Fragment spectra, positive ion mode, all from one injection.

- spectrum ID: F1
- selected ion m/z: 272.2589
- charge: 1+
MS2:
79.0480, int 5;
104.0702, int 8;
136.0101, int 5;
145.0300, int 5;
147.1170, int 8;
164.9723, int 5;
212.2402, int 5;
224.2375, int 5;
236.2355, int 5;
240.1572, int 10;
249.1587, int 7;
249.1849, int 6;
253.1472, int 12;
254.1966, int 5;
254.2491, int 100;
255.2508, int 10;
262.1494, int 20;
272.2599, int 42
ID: Ion formula C16H34NO2+; adduct and structure open. Elutes at 291 s.
Peak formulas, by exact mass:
104.0702 C4H10NO2+
147.1170 C11H15+
224.2375 C15H30N+ loss of CH4O2
236.2355 C16H30N+ loss of 2 H2O
254.2491 C16H32NO+ loss of H2O
272.2599 C16H34NO2+ precursor

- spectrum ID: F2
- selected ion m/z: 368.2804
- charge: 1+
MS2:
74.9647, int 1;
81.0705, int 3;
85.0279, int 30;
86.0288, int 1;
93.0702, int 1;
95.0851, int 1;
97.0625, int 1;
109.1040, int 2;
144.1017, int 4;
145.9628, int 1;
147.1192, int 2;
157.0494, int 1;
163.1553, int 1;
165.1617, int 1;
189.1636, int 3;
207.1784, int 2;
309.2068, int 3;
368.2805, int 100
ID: Fragments are those of a acylcarnitine. Mass fits CAR 14:2, C21H37NO4, as [M+H]+. Elutes at 294 s.
Peak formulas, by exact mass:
81.0705 C6H9+
85.0279 C4H5O2+
95.0851 C7H11+
144.1017 C7H14NO2+
189.1636 C14H21+
309.2068 C18H29O4+ loss of C3H9N
368.2805 C21H38NO4+ precursor

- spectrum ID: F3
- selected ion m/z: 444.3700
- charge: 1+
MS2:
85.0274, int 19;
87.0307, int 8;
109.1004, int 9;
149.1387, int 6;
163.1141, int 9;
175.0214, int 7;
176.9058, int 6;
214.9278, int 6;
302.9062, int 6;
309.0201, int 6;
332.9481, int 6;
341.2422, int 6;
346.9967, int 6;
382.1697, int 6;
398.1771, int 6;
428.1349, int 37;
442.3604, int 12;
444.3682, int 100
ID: [M+H]+ of CAR 18:0;O, C25H49NO5 (rule-based lipid annotation). Elutes at 318 s.
Peak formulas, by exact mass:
85.0274 C4H5O2+
109.1004 C8H13+
444.3682 C25H50NO5+ precursor

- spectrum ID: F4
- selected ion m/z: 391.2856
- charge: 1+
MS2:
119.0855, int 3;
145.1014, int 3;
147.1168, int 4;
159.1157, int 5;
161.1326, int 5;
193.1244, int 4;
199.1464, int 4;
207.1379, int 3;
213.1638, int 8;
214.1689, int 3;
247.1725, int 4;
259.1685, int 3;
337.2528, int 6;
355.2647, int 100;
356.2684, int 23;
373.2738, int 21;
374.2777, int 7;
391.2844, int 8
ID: [M+H-H2O]+ of cholic acid (C24H40O5); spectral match. CC(CCC(=O)O)C1CCC2C3C(O)CC4CC(O)CCC4(C)C3CC(O)C12C Could also be 1beta,3alpha,7alpha-Trihydroxy-5beta-cholan-24-oic Acid (CC(CCC(=O)O)C1CCC2C3C(O)CC4CC(O)CC(O)C4(C)C3CCC12C). Elutes at 274 s.
Peak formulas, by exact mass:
119.0855 C9H11+
145.1014 C11H13+
147.1168 C11H15+
159.1157 C12H15+
161.1326 C12H17+
199.1464 C15H19+
207.1379 C13H19O2+
213.1638 C16H21+
259.1685 C17H23O2+
337.2528 C24H33O+ loss of 3 H2O
355.2647 C24H35O2+ loss of 2 H2O
373.2738 C24H37O3+ loss of H2O
391.2844 C24H39O4+ precursor

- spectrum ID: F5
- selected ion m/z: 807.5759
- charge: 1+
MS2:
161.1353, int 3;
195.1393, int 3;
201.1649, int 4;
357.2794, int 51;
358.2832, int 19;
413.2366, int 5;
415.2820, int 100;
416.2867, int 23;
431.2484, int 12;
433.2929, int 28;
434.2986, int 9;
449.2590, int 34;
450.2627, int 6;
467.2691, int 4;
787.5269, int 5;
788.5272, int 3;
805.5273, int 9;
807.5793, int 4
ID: Ion formula C48H80NaO8+; adduct and structure open. Class: Steroids and steroid derivatives. Elutes at 312 s.
Peak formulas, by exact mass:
357.2794 C24H37O2+
807.5793 C48H80NaO8+ precursor

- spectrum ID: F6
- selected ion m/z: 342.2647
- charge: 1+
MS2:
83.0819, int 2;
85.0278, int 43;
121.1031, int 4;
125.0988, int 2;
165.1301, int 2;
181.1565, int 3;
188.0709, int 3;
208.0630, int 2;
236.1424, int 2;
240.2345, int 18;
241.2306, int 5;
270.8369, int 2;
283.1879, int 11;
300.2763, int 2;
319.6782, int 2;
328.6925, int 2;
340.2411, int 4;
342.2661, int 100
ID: Ion formula C19H36NO4+; adduct and structure open. Class: Fatty Acyls. Elutes at 277 s.
Peak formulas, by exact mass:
85.0278 C4H5O2+
283.1879 C16H27O4+ loss of C3H9N
342.2661 C19H36NO4+ precursor

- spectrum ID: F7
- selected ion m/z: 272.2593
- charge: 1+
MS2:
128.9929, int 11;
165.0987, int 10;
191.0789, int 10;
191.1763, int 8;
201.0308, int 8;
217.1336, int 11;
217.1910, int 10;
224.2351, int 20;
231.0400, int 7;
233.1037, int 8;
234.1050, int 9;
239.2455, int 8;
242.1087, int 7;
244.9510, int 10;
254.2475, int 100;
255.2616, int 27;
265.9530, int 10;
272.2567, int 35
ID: Ion formula C16H34NO2+; adduct and structure open. Elutes at 301 s.
Peak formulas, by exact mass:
224.2351 C15H30N+ loss of CH4O2
254.2475 C16H32NO+ loss of H2O
272.2567 C16H34NO2+ precursor

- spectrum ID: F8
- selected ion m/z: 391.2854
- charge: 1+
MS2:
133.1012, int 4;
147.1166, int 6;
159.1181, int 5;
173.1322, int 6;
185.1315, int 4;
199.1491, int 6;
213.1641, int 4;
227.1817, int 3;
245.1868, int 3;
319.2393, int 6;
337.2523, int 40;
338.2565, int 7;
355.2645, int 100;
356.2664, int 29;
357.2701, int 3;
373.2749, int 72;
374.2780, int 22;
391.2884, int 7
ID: Ion formula C24H39O4+; adduct and structure open. Class: Steroids and steroid derivatives. May be an in-source fragment. Elutes at 293 s.
Peak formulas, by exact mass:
133.1012 C10H13+
147.1166 C11H15+
159.1181 C12H15+
173.1322 C13H17+
185.1315 C14H17+
199.1491 C15H19+
319.2393 C24H31+ loss of H8O4
337.2523 C24H33O+ loss of 3 H2O
355.2645 C24H35O2+ loss of 2 H2O
373.2749 C24H37O3+ loss of H2O

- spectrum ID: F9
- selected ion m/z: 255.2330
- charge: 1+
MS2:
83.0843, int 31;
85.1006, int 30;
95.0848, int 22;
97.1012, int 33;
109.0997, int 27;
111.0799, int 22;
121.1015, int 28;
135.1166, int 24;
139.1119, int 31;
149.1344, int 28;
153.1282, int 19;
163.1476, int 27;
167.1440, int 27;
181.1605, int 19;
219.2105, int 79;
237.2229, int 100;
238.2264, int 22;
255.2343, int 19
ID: Ion formula C16H31O2+; adduct and structure open. Elutes at 339 s.
Peak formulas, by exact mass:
83.0843 C6H11+
85.1006 C6H13+
95.0848 C7H11+
97.1012 C7H13+
109.0997 C8H13+
111.0799 C7H11O+
121.1015 C9H13+
135.1166 C10H15+
139.1119 C9H15O+
153.1282 C10H17O+
167.1440 C11H19O+ loss of C5H12O
219.2105 C16H27+ loss of 2 H2O
237.2229 C16H29O+ loss of H2O
255.2343 C16H31O2+ precursor

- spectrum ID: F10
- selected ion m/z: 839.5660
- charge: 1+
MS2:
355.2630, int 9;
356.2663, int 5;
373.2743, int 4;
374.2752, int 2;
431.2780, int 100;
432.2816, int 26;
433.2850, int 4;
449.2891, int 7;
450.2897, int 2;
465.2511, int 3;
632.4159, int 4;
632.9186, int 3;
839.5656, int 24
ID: Ion formula C48H80NaO10+; adduct and structure open. Class: Steroids and steroid derivatives. Elutes at 273 s.

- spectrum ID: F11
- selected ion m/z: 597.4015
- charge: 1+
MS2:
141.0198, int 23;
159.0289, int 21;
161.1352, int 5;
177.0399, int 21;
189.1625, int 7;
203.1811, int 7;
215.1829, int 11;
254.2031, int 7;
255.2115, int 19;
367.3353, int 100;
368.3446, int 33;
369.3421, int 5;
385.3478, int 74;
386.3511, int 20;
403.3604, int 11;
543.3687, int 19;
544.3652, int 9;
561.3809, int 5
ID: Ion C33H57O9+, likely [M+H]+ of C33H56O9; structure open. Class: Steroids and steroid derivatives. Elutes at 317 s.
Peak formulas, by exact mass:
159.0289 C6H7O5+
177.0399 C6H9O6+
189.1625 C14H21+
255.2115 C19H27+
367.3353 C27H43+
385.3478 C27H45O+
543.3687 C33H51O6+ loss of 3 H2O
561.3809 C33H53O7+ loss of 2 H2O

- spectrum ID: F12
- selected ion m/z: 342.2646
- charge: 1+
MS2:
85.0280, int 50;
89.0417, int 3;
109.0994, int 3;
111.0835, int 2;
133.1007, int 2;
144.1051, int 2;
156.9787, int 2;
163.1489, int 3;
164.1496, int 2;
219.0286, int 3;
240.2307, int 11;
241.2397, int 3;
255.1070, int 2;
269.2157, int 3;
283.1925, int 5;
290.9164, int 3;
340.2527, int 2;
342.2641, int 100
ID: Ion formula C19H36NO4+; adduct and structure open. Class: Fatty Acyls. Elutes at 276 s.
Peak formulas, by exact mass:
85.0280 C4H5O2+
133.1007 C10H13+
163.1489 C12H19+
240.2307 C15H30NO+
283.1925 C16H27O4+ loss of C3H9N
342.2641 C19H36NO4+ precursor

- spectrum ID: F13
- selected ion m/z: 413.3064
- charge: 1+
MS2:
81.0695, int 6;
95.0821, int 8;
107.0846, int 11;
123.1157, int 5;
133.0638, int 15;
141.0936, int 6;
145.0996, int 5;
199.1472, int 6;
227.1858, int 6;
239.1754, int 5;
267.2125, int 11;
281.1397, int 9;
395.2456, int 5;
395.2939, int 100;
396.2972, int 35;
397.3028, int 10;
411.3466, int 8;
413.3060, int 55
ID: Ion formula C27H41O3+; adduct and structure open. Elutes at 321 s.
Peak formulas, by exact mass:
81.0695 C6H9+
107.0846 C8H11+
123.1157 C9H15+
133.0638 C9H9O+
145.0996 C11H13+
199.1472 C15H19+
267.2125 C20H27+
395.2939 C27H39O2+ loss of H2O
413.3060 C27H41O3+ precursor

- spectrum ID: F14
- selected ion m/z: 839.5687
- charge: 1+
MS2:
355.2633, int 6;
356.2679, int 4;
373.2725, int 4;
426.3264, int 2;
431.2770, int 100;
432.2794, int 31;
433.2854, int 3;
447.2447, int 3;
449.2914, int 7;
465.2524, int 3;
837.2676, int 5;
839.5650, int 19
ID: Ion formula C48H80NaO10+; adduct and structure open. Class: Steroids and steroid derivatives. Elutes at 274 s.
Peak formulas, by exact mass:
449.2914 C26H41O6+
839.5650 C48H80NaO10+ precursor

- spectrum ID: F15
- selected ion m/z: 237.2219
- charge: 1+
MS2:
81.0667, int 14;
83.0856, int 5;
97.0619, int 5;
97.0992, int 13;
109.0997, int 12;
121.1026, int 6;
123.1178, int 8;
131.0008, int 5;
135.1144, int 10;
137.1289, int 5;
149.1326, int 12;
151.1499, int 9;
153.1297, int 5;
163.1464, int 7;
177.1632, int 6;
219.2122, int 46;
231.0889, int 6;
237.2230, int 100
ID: Ion formula C16H29O+; adduct and structure open. Elutes at 340 s.
Peak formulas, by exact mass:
83.0856 C6H11+
109.0997 C8H13+
123.1178 C9H15+
149.1326 C11H17+ loss of C5H12O
163.1464 C12H19+ loss of C4H10O
177.1632 C13H21+ loss of C3H8O
219.2122 C16H27+ loss of H2O
237.2230 C16H29O+ precursor

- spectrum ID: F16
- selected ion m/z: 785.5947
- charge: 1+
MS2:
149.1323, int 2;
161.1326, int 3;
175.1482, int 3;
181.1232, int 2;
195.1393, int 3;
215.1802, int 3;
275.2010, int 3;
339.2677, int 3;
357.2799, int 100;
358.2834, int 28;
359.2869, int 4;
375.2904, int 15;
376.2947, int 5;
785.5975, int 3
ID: Ion formula C48H81O8+; adduct and structure open. Class: Steroids and steroid derivatives. Elutes at 312 s.
Peak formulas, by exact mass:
357.2799 C24H37O2+
375.2904 C24H39O3+
785.5975 C48H81O8+ precursor

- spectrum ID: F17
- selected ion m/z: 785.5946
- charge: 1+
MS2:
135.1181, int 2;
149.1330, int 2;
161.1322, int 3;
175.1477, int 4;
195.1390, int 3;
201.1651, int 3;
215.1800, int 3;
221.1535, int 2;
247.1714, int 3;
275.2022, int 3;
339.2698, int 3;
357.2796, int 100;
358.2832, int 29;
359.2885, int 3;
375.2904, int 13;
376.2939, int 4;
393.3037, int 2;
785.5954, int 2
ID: Ion formula C48H81O8+; adduct and structure open. Class: Steroids and steroid derivatives. Elutes at 311 s.
Peak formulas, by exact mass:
357.2796 C24H37O2+
375.2904 C24H39O3+
785.5954 C48H81O8+ precursor

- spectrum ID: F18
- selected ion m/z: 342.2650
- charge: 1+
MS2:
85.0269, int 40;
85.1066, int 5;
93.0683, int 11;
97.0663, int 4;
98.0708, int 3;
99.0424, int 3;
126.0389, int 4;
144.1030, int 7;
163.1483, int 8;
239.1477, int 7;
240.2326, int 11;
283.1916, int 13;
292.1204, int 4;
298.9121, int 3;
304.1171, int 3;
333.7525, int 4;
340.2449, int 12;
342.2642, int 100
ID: acylcarnitine; CAR 12:1; C19H35NO4; [M+H]+. Elutes at 275 s.
Peak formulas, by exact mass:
85.0269 C4H5O2+
93.0683 C7H9+
99.0424 C5H7O2+
144.1030 C7H14NO2+
163.1483 C12H19+
240.2326 C15H30NO+
283.1916 C16H27O4+ loss of C3H9N
342.2642 C19H36NO4+ precursor

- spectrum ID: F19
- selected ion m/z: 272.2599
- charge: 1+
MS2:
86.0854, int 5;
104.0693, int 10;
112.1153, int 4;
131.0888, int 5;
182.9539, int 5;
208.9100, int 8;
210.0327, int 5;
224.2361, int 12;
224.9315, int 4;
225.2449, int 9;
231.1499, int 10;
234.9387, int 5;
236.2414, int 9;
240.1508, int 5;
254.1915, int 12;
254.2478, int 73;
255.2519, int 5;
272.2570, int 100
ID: Ion formula C16H34NO2+; adduct and structure open. Elutes at 292 s.
Peak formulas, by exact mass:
104.0693 C4H10NO2+
224.2361 C15H30N+ loss of CH4O2
254.2478 C16H32NO+ loss of H2O
272.2570 C16H34NO2+ precursor

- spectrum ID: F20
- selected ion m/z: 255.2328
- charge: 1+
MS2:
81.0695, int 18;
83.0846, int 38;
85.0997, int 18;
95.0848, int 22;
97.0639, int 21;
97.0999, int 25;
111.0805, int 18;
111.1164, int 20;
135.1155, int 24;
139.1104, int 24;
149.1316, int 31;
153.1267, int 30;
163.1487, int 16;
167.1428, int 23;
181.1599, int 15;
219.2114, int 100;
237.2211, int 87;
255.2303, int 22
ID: Ion formula C16H31O2+; adduct and structure open. Elutes at 341 s.
Peak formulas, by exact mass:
81.0695 C6H9+
83.0846 C6H11+
85.0997 C6H13+
95.0848 C7H11+
97.0639 C6H9O+
97.0999 C7H13+
111.0805 C7H11O+
111.1164 C8H15+
135.1155 C10H15+
139.1104 C9H15O+
153.1267 C10H17O+
167.1428 C11H19O+ loss of C5H12O
181.1599 C12H21O+ loss of C4H10O
219.2114 C16H27+ loss of 2 H2O
237.2211 C16H29O+ loss of H2O
255.2303 C16H31O2+ precursor

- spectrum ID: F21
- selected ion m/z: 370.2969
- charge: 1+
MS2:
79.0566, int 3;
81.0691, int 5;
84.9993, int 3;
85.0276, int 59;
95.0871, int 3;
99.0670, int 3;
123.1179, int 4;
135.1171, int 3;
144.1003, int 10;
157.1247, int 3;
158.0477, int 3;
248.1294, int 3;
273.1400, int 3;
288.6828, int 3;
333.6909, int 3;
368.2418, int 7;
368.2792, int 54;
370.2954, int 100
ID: [M+H]+ of CAR 14:1, C21H39NO4 (rule-based lipid annotation). Elutes at 310 s.
Peak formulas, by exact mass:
81.0691 C6H9+
85.0276 C4H5O2+
123.1179 C9H15+
135.1171 C10H15+
144.1003 C7H14NO2+
370.2954 C21H40NO4+ precursor

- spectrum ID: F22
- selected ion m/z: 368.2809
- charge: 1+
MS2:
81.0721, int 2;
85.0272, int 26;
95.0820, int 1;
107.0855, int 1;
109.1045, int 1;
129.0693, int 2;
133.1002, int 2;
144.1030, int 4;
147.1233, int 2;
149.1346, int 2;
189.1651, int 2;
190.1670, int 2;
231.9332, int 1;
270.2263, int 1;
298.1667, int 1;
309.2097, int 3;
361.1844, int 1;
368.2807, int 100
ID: Ion formula C21H38NO4+; adduct and structure open. Class: Fatty Acyls. Elutes at 293 s.
Peak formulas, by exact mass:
85.0272 C4H5O2+
107.0855 C8H11+
129.0693 C10H9+
133.1002 C10H13+
144.1030 C7H14NO2+
189.1651 C14H21+
368.2807 C21H38NO4+ precursor

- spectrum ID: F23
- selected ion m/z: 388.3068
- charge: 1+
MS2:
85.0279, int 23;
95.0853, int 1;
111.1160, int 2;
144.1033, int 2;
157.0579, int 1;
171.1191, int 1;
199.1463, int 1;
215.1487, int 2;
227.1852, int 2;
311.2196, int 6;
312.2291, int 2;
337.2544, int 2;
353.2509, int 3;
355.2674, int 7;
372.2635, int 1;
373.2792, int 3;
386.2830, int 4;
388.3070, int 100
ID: [M+H]+ of CAR 14:0;O, C21H41NO5 (rule-based lipid annotation). Elutes at 266 s.
Peak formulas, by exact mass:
85.0279 C4H5O2+
95.0853 C7H11+
111.1160 C8H15+
199.1463 C15H19+
311.2196 C18H31O4+ loss of C3H11NO
388.3070 C21H42NO5+ precursor

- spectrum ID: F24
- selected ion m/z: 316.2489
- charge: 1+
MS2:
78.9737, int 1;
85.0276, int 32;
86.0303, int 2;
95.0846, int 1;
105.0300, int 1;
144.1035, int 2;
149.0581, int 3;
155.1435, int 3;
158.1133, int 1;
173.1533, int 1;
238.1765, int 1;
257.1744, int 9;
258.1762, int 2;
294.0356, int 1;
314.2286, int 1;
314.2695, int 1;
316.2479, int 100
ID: Ion formula C17H34NO4+; adduct and structure open. Class: Fatty Acyls. Elutes at 259 s.
Peak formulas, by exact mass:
85.0276 C4H5O2+
149.0581 C9H9O2+
155.1435 C10H19O+
257.1744 C14H25O4+ loss of C3H9N
316.2479 C17H34NO4+ precursor

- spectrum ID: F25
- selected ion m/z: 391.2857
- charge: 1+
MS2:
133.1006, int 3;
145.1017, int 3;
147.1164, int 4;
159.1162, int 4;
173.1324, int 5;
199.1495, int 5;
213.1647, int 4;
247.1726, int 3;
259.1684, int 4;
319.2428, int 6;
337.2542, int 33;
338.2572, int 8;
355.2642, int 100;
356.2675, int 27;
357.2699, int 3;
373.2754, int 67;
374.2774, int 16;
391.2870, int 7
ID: Ion formula C24H39O4+; adduct and structure open. Class: Steroids and steroid derivatives. May be an in-source fragment. Elutes at 294 s.
Peak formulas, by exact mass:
159.1162 C12H15+
173.1324 C13H17+
199.1495 C15H19+
259.1684 C17H23O2+
319.2428 C24H31+ loss of H8O4
337.2542 C24H33O+ loss of 3 H2O
355.2642 C24H35O2+ loss of 2 H2O
373.2754 C24H37O3+ loss of H2O
391.2870 C24H39O4+ precursor

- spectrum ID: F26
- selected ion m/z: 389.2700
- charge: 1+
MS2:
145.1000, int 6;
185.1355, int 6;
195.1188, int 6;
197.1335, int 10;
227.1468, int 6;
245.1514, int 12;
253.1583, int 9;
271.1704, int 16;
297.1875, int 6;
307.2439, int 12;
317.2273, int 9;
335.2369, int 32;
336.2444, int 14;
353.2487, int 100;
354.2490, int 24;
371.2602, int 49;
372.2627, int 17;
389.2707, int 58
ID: Ion formula C24H37O4+; adduct and structure open. Class: Steroids and steroid derivatives. May be an in-source fragment. Elutes at 256 s.
Peak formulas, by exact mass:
145.1000 C11H13+
197.1335 C15H17+
245.1514 C16H21O2+
271.1704 C18H23O2+
307.2439 C23H31+ loss of CH6O4
317.2273 C24H29+ loss of H8O4
335.2369 C24H31O+ loss of 3 H2O
353.2487 C24H33O2+ loss of 2 H2O
371.2602 C24H35O3+ loss of H2O
389.2707 C24H37O4+ precursor

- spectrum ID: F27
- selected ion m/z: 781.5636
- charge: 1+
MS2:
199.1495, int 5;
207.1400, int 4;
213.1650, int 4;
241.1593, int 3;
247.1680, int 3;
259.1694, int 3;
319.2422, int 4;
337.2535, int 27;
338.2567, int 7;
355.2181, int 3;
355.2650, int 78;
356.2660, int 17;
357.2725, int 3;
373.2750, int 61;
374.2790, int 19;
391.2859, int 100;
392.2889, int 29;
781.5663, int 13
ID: Ion formula C48H77O8+; adduct and structure open. Class: Steroids and steroid derivatives. Elutes at 294 s.
Peak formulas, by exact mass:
199.1495 C15H19+
213.1650 C16H21+
337.2535 C24H33O+
355.2650 C24H35O2+
373.2750 C24H37O3+
391.2859 C24H39O4+
781.5663 C48H77O8+ precursor

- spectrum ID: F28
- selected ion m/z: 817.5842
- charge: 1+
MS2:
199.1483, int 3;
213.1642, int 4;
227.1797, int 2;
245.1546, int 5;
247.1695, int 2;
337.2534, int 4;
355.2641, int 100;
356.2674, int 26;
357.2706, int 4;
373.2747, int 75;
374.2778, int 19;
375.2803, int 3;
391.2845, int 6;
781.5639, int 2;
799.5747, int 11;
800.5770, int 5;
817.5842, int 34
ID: Ion formula C48H81O10+; adduct and structure open. Class: Steroids and steroid derivatives. Elutes at 272 s.
Peak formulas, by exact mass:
213.1642 C16H21+
245.1546 C16H21O2+
355.2641 C24H35O2+
373.2747 C24H37O3+
391.2845 C24H39O4+
799.5747 C48H79O9+ loss of H2O
817.5842 C48H81O10+ precursor

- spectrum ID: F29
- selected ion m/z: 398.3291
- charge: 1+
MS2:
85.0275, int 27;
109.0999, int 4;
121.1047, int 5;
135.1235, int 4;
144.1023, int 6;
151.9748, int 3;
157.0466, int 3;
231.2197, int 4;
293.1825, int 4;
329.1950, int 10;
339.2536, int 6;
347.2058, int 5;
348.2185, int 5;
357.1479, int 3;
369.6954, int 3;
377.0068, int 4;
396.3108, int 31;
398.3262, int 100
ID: acylcarnitine; CAR 16:1; C23H43NO4; [M+H]+. Elutes at 343 s.
Peak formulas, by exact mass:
85.0275 C4H5O2+
109.0999 C8H13+
144.1023 C7H14NO2+
339.2536 C20H35O4+ loss of C3H9N
398.3262 C23H44NO4+ precursor

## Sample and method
Species: Homo sapiens
Mass spectrometer: impact
Study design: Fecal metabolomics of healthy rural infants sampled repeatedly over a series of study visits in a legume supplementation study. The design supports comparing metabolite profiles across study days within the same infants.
Clinical group: healthy
Method: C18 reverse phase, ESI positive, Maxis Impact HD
Material: feces
Time: day 2
Extract: ethanol-water (9:1)
Project: Malawi Legume Study
